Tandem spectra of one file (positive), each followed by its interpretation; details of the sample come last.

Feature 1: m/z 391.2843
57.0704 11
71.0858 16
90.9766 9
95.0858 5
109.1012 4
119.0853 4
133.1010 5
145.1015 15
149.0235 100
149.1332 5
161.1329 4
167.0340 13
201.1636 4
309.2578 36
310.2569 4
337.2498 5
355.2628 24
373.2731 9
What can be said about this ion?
C24H38O4, [M+H]+: 12-Ketolithocholic acid or an isomer (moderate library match). CC(CCC(=O)O)C1CCC2C3CCC4CC(O)CCC4(C)C3CC(=O)C12C. Class: Lipids and lipid-like molecules > Steroids and steroid derivatives. tR 5.8 min.
Peak formulas, by exact mass: 373.2731 = C24H37O3+ | 355.2628 = C24H35O2+ | 309.2578 = C23H33+ | 201.1636 = C15H21+ | 167.0340 = C8H7O4+ | 161.1329 = C12H17+ | 149.1332 = C11H17+ | 149.0235 = C8H5O3+ | 145.1015 = C11H13+ | 133.1010 = C10H13+ | 119.0853 = C9H11+ | 109.1012 = C8H13+ | 95.0858 = C7H11+

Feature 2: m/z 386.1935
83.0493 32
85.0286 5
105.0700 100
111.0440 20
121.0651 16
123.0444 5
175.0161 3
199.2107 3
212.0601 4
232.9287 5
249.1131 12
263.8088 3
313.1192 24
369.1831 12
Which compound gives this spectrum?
Likely formula C22H24O5 ([M+NH4]+, ion C22H28NO5+). tR 6.0 min.
Peak formulas, by exact mass: 249.1131 = C14H17O4+ | 123.0444 = C7H7O2+ | 121.0651 = C8H9O+ | 111.0440 = C6H7O2+ | 105.0700 = C8H9+ | 85.0286 = C4H5O2+ | 83.0493 = C5H7O+

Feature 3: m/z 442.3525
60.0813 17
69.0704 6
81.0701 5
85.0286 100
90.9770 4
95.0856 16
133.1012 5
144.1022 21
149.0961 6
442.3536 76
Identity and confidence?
Lipid: CAR 18:1;O (C25H47NO5, [M+H]+). tR 5.3 min.
Peak formulas, by exact mass: 442.3536 = precursor | 149.0961 = C10H13O+ | 144.1022 = C7H14NO2+ | 133.1012 = C10H13+ | 95.0856 = C7H11+ | 85.0286 = C4H5O2+ | 81.0701 = C6H9+ | 69.0704 = C5H9+ | 60.0813 = C3H10N+

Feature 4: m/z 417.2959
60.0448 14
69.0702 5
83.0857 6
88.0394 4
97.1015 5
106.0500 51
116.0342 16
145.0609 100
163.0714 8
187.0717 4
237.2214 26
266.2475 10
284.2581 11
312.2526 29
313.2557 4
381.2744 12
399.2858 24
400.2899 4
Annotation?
Likely formula C21H40N2O6 ([M+H]+, ion C21H41N2O6+). Class: Carboxylic acids and derivatives. tR 6.0 min.
Peak formulas, by exact mass: 399.2858 = C21H39N2O5+ | 381.2744 = C21H37N2O4+ | 312.2526 = C18H34NO3+ | 284.2581 = C17H34NO2+ | 266.2475 = C17H32NO+ | 237.2214 = C16H29O+ | 163.0714 = C5H11N2O4+ | 145.0609 = C5H9N2O3+ | 116.0342 = C4H6NO3+ | 106.0500 = C3H8NO3+ | 97.1015 = C7H13+ | 88.0394 = C3H6NO2+ | 83.0857 = C6H11+ | 69.0702 = C5H9+ | 60.0448 = C2H6NO+
Possible structures for C21H40N2O6 [M+H]+ (probability): 0.15 CCCCCCCCCCCCCC(O)CC(=O)NCC(=O)NC(CO)C(=O)O (in silico) | 0.06 CC(C)CCCCCCCCCCC(O)CC(=O)NCC(=O)NC(CO)C(=O)O (in silico) | 0.79 not listed

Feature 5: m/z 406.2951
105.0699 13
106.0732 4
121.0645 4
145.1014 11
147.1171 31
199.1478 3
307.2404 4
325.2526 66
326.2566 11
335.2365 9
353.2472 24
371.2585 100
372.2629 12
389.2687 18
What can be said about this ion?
Composition C24H40NO4+; not identified further. Class: Steroids and steroid derivatives. tR 5.5 min.
Peak formulas, by exact mass: 389.2687 = C24H37O4+ | 371.2585 = C24H35O3+ | 353.2472 = C24H33O2+ | 335.2365 = C24H31O+ | 325.2526 = C23H33O+ | 147.1171 = C11H15+ | 145.1014 = C11H13+ | 105.0699 = C8H9+

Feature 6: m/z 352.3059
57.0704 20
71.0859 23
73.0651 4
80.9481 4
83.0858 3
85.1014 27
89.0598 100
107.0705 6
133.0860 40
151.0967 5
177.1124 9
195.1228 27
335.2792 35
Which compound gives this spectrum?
Likely formula C18H38O5 ([M+NH4]+, ion C18H42NO5+). Class: Organooxygen compounds. tR 6.3 min.
Peak formulas, by exact mass: 335.2792 = C18H39O5+ | 195.1228 = C8H19O5+ | 151.0967 = C6H15O4+ | 107.0705 = C4H11O3+ | 85.1014 = C6H13+ | 73.0651 = C4H9O+ | 71.0859 = C5H11+ | 57.0704 = C4H9+
Possible structures for C18H38O5 [M+NH4]+ (probability): 0.37 2-[2-[2-(2-decoxyethoxy)ethoxy]ethoxy]ethanol, CCCCCCCCCCOCCOCCOCCOCCO | 0.05 2-[2-[2-[2-(8-methylnonoxy)ethoxy]ethoxy]ethoxy]ethanol, CC(C)CCCCCCCOCCOCCOCCOCCO | 0.58 not listed

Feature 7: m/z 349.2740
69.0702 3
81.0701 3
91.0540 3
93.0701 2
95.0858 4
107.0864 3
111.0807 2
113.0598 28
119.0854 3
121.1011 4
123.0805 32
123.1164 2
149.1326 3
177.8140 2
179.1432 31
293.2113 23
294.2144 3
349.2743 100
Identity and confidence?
Composition C22H37O3+; not identified further. tR 5.3 min.
Peak formulas, by exact mass: 349.2743 = precursor | 293.2113 = C18H29O3+ | 179.1432 = C12H19O+ | 149.1326 = C11H17+ | 123.1164 = C9H15+ | 123.0805 = C8H11O+ | 121.1011 = C9H13+ | 119.0854 = C9H11+ | 113.0598 = C6H9O2+ | 111.0807 = C7H11O+ | 107.0864 = C8H11+ | 95.0858 = C7H11+ | 93.0701 = C7H9+ | 91.0540 = C7H7+ | 81.0701 = C6H9+ | 69.0702 = C5H9+

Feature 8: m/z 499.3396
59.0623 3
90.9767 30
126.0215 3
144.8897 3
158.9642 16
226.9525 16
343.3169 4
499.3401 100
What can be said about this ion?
Unknown. tR 6.0 min.

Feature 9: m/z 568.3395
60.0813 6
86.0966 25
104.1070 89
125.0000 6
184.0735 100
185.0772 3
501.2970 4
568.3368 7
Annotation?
lysophosphatidylcholine; LPC 22:6; C30H50NO7P; [M+H]+. Double-bond position and branching are not determined. tR 6.0 min.
Peak formulas, by exact mass: 568.3368 = precursor | 184.0735 = C5H15NO4P+ | 125.0000 = C2H6O4P+ | 104.1070 = C5H14NO+ | 86.0966 = C5H12N+ | 60.0813 = C3H10N+

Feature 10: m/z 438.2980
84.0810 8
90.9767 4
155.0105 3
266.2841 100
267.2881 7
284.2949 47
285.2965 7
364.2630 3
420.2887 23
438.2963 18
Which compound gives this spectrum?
LPE O-16:1, C21H44NO6P, [M+H]+ (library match). Class: ether lysophosphatidylethanolamine. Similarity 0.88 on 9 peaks. tR 6.4 min.
Peak formulas, by exact mass: 438.2963 = precursor | 420.2887 = C21H43NO5P+ | 364.2630 = C18H39NO4P+ | 284.2949 = C18H38NO+ | 266.2841 = C18H36N+ | 155.0105 = C3H8O5P+ | 84.0810 = C5H10N+

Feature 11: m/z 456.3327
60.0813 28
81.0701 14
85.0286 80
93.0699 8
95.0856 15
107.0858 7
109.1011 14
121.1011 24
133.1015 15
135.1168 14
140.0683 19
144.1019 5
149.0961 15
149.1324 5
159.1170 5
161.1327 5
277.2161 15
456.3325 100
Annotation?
acylcarnitine; CAR 18:2;O2; C25H45NO6; [M+H]+. The places of the oxygens and of any double bond are not determined. tR 5.2 min.
Peak formulas, by exact mass: 456.3325 = precursor | 277.2161 = C18H29O2+ | 161.1327 = C12H17+ | 159.1170 = C12H15+ | 149.1324 = C11H17+ | 149.0961 = C10H13O+ | 144.1019 = C7H14NO2+ | 135.1168 = C10H15+ | 133.1015 = C10H13+ | 121.1011 = C9H13+ | 109.1011 = C8H13+ | 107.0858 = C8H11+ | 95.0856 = C7H11+ | 93.0699 = C7H9+ | 85.0286 = C4H5O2+ | 81.0701 = C6H9+ | 60.0813 = C3H10N+

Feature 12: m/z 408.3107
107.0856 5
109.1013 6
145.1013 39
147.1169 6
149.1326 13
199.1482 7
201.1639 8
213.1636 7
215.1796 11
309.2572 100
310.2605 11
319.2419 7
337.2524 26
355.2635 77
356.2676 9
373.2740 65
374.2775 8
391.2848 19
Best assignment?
Tentative: 12-Ketolithocholic acid (C24H38O4, [M+NH4]+), CC(CCC(=O)O)C1CCC2C3CCC4CC(O)CCC4(C)C3CC(=O)C12C, or a close isomer. Belongs to Lipids and lipid-like molecules > Steroids and steroid derivatives. tR 5.4 min.
Peak formulas, by exact mass: 391.2848 = C24H39O4+ | 373.2740 = C24H37O3+ | 355.2635 = C24H35O2+ | 337.2524 = C24H33O+ | 309.2572 = C23H33+ | 215.1796 = C16H23+ | 213.1636 = C16H21+ | 201.1639 = C15H21+ | 199.1482 = C15H19+ | 149.1326 = C11H17+ | 147.1169 = C11H15+ | 145.1013 = C11H13+ | 109.1013 = C8H13+ | 107.0856 = C8H11+

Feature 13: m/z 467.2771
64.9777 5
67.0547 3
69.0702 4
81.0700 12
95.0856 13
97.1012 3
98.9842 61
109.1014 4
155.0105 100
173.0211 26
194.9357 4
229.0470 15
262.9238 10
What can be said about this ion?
Likely formula C22H43O8P ([M+H]+, ion C22H44O8P+). Class: Glycerophospholipids. tR 6.1 min.
Peak formulas, by exact mass: 229.0470 = C6H14O7P+ | 173.0211 = C3H10O6P+ | 155.0105 = C3H8O5P+ | 98.9842 = H4O4P+ | 95.0856 = C7H11+ | 81.0700 = C6H9+

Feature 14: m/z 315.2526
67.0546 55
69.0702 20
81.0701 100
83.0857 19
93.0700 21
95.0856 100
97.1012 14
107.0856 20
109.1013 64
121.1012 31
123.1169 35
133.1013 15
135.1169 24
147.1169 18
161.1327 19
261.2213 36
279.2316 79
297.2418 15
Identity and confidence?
Likely formula C18H34O4 ([M+H]+, ion C18H35O4+). tR 5.3 min.
Peak formulas, by exact mass: 297.2418 = C18H33O3+ | 279.2316 = C18H31O2+ | 261.2213 = C18H29O+ | 161.1327 = C12H17+ | 147.1169 = C11H15+ | 135.1169 = C10H15+ | 133.1013 = C10H13+ | 123.1169 = C9H15+ | 121.1012 = C9H13+ | 109.1013 = C8H13+ | 107.0856 = C8H11+ | 97.1012 = C7H13+ | 95.0856 = C7H11+ | 93.0700 = C7H9+ | 83.0857 = C6H11+ | 81.0701 = C6H9+ | 69.0702 = C5H9+ | 67.0546 = C5H7+
Possible structures for C18H34O4 [M+H]+ (probability): 0.10 18-hydroxy-(9,10)-epoxy-octadecanoate, O=C(O)CCCCCCCC1OC1CCCCCCCCO | 0.90 not listed

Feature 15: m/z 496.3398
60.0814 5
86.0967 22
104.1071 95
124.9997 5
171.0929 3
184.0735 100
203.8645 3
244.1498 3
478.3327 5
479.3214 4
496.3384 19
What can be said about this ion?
Fragments are those of a lysophosphatidylcholine. Mass fits LPC 16:0, C24H50NO7P, as [M+H]+. tR 6.2 min.
Peak formulas, by exact mass: 496.3384 = precursor | 184.0735 = C5H15NO4P+ | 124.9997 = C2H6O4P+ | 104.1071 = C5H14NO+ | 86.0967 = C5H12N+ | 60.0814 = C3H10N+

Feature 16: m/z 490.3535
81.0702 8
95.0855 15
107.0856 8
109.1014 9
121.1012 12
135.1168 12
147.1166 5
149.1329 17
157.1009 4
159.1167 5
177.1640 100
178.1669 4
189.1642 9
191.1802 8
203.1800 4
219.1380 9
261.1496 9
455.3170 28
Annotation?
Likely formula C29H44O5 ([M+NH4]+, ion C29H48NO5+). tR 5.7 min.
Peak formulas, by exact mass: 455.3170 = C29H43O4+ | 261.1496 = C16H21O3+ | 219.1380 = C14H19O2+ | 203.1800 = C15H23+ | 191.1802 = C14H23+ | 189.1642 = C14H21+ | 177.1640 = C13H21+ | 159.1167 = C12H15+ | 157.1009 = C12H13+ | 149.1329 = C11H17+ | 147.1166 = C11H15+ | 135.1168 = C10H15+ | 121.1012 = C9H13+ | 109.1014 = C8H13+ | 107.0856 = C8H11+ | 95.0855 = C7H11+ | 81.0702 = C6H9+

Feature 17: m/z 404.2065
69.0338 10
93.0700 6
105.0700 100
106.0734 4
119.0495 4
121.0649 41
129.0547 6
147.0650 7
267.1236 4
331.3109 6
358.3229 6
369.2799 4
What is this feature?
Likely formula C22H26O6 ([M+NH4]+, ion C22H30NO6+). tR 5.5 min.
Peak formulas, by exact mass: 147.0650 = C6H11O4+ | 129.0547 = C6H9O3+ | 121.0649 = C8H9O+ | 105.0700 = C8H9+ | 93.0700 = C7H9+ | 69.0338 = C4H5O+
Possible structures for C22H26O6 [M+NH4]+ (probability): 0.47 Cc1ccc(C2OC3COC(c4ccc(C)cc4)OC3C(C(O)CO)O2)cc1 | 0.09 Cc1ccc(C2OCC(C(O)C(O)C3COC(c4ccc(C)cc4)O3)O2)cc1 | 0.04 Cc1ccccc1C1OC2COC(c3ccccc3C)OC2C(C(O)CO)O1 | 0.03 Cc1ccc(C2OCC(C3OC(c4ccc(C)cc4)OC3C(O)CO)O2)cc1 | 0.37 not listed

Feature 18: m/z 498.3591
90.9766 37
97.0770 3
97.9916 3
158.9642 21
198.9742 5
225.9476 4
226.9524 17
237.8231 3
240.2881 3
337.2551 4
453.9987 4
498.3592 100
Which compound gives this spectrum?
Unassigned. tR 6.3 min.

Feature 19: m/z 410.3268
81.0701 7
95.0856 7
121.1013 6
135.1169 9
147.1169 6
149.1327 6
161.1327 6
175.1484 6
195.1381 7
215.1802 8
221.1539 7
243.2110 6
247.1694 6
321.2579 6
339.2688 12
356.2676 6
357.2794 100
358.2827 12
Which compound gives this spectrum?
[M+NH4]+ of Deoxycholic acid (C24H40O4); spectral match. CC(CCC(=O)O)C1CCC2C3CCC4CC(O)CCC4(C)C3CC(O)C12C Ambiguous: ChenoDeoxyCholic acid (CC(CCC(=O)O)C1CCC2C3C(O)CC4CC(O)CCC4(C)C3CCC12C) fits too. (Lipids and lipid-like molecules / Steroids and steroid derivatives). tR 5.7 min.
Peak formulas, by exact mass: 357.2794 = C24H37O2+ | 339.2688 = C24H35O+ | 321.2579 = C24H33+ | 221.1539 = C14H21O2+ | 215.1802 = C16H23+ | 195.1381 = C12H19O2+ | 175.1484 = C13H19+ | 161.1327 = C12H17+ | 149.1327 = C11H17+ | 147.1169 = C11H15+ | 135.1169 = C10H15+ | 121.1013 = C9H13+ | 95.0856 = C7H11+ | 81.0701 = C6H9+

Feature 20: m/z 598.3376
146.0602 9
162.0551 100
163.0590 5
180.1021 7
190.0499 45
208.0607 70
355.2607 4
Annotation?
Unknown. tR 5.2 min.
